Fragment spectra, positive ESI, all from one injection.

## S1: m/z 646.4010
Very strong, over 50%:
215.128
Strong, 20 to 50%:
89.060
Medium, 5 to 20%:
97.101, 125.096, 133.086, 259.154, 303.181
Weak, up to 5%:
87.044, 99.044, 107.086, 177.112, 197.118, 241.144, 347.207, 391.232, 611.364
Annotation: Peaks explained: 303.181 C15H27O6+, 259.154 C13H23O5+, 215.128 C11H19O4+, 133.086 C6H13O3+, 125.096 C8H13O+, 89.060 C4H9O2+. Ion C29H60NO14+, likely [M+NH4]+ of C29H56O14; structure open. Eluted at 7.2 min.
Structure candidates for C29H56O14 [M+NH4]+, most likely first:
O=C(O)CCCCCCCC(=O)OCCOCCOCCOCCOCCOCCOCCOCCOCCOCCO (in silico) (16%)
something else (84%)

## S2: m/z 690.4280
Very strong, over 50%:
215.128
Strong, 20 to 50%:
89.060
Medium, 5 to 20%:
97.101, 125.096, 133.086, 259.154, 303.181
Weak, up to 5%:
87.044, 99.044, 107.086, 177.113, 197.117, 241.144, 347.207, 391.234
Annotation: Ion C31H64NO15+, likely [M+NH4]+ of C31H60O15; structure open. Eluted at 7.3 min.
Structure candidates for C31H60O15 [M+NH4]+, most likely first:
O=C(O)CCCCCCCC(=O)OCCOCCOCCOCCOCCOCCOCCOCCOCCOCCOCCO (in silico) (20%)
something else (80%)

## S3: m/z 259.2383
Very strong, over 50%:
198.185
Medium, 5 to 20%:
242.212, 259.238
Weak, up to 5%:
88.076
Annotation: Ion C14H31N2O2+, likely [M+H]+ of C14H30N2O2; structure open. Eluted at 7.3 min.
Structure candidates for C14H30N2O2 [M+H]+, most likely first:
N-[2-(2-hydroxyethylamino)ethyl]decanamide, CCCCCCCCCC(=O)NCCNCCO (15%)
something else (85%)

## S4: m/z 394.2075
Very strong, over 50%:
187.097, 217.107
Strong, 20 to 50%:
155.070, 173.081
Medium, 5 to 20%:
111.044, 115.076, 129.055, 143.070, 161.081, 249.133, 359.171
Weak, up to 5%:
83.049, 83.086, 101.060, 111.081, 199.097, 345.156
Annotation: Ion C17H32NO9+, likely [M+NH4]+ of C17H28O9; structure open. Class: Carboxylic acids and derivatives. Eluted at 7.5 min.
Structure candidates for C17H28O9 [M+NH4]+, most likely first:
COC(=O)CCCCC(=O)OCCOCCOC(=O)CCCCC(=O)O (in silico) (14%)
something else (86%)

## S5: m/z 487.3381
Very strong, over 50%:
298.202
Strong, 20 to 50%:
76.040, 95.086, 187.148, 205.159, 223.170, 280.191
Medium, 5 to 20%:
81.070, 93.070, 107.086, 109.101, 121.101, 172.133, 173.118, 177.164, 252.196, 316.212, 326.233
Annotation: Ion C25H47N2O7+, likely [M+NH4]+ of C25H43NO7; structure open. Class: Carboxylic acids and derivatives. Eluted at 7.5 min.

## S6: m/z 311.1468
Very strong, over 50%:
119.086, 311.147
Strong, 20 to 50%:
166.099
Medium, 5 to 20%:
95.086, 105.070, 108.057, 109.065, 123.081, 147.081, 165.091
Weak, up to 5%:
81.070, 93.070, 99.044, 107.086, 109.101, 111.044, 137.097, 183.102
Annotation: Composition C14H24NaO6+; not identified further. Another ion of the same compound would help confirm this. Eluted at 7.6 min.

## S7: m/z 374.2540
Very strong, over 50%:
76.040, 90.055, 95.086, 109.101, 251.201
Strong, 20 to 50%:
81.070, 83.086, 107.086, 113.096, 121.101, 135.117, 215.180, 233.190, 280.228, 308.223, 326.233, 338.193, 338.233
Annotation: Ion C19H36NO6+, likely [M+H]+ of C19H35NO6; structure open. Class: Carboxylic acids and derivatives. Eluted at 7.6 min.

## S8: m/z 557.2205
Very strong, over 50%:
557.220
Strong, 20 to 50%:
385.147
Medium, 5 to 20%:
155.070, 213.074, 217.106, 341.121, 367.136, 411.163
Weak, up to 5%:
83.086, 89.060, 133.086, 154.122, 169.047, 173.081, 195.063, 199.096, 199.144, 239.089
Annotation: Ion C24H38NaO13+, likely [M+Na]+ of C24H38O13; structure open. Class: Carboxylic acids and derivatives. Eluted at 7.8 min.
Structure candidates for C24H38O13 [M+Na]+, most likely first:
O=C(O)CCCCC(=O)OCCOC(=O)CCCCC(=O)OCCOC(=O)CCCCC(=O)OCCO (in silico) (17%)
something else (83%)

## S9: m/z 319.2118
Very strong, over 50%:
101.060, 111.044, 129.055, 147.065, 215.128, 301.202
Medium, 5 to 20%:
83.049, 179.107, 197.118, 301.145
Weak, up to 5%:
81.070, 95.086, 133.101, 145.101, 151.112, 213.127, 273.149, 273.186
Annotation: Fragments: 215.128 C11H19O4+, 129.055 C6H9O3+. Ion C16H31O6+, likely [M+H]+ of C16H30O6; structure open. Class: Fatty Acyls. Eluted at 8.0 min.
Structure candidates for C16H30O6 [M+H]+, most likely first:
bis(3-hydroxy-2,2-dimethylpropyl) hexanedioate, CC(C)(CO)COC(=O)CCCCC(=O)OCC(C)(C)CO (21%)
bis(5-hydroxypentyl) hexanedioate, O=C(CCCCC(=O)OCCCCCO)OCCCCCO (5%)
something else (74%)

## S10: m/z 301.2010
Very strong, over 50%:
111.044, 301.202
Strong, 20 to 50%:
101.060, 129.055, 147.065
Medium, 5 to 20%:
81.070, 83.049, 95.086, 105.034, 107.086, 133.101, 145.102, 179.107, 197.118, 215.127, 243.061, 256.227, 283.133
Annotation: Fragments: 215.127 C11H19O4+, 147.065 C6H11O4+, 129.055 C6H9O3+, 111.044 C6H7O2+, 101.060 C5H9O2+, 83.049 C5H7O+. Composition C16H29O5+; not identified further. Eluted at 8.0 min.

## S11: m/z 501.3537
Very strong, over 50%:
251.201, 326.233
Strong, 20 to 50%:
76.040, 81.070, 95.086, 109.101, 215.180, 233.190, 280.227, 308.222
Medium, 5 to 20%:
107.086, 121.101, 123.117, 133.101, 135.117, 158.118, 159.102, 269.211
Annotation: Ion C26H49N2O7+, likely [M+NH4]+ of C26H45NO7; structure open. Class: Carboxylic acids and derivatives. Eluted at 8.0 min.

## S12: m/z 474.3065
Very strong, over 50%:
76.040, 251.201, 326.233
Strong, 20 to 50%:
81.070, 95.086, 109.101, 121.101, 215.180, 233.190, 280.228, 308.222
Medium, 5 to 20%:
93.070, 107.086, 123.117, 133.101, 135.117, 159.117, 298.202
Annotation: Ion C24H44NO8+, likely [M+H]+ of C24H43NO8; structure open. Class: Carboxylic acids and derivatives. Eluted at 8.0 min.

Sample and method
Source given for the study: environmental samples
Acquired on: Q Exactive
Run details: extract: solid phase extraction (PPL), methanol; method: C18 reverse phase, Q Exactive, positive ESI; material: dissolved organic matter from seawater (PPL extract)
Title: Lab ETNP 2017 and 2018
Tags: DOM, marine metabolomes
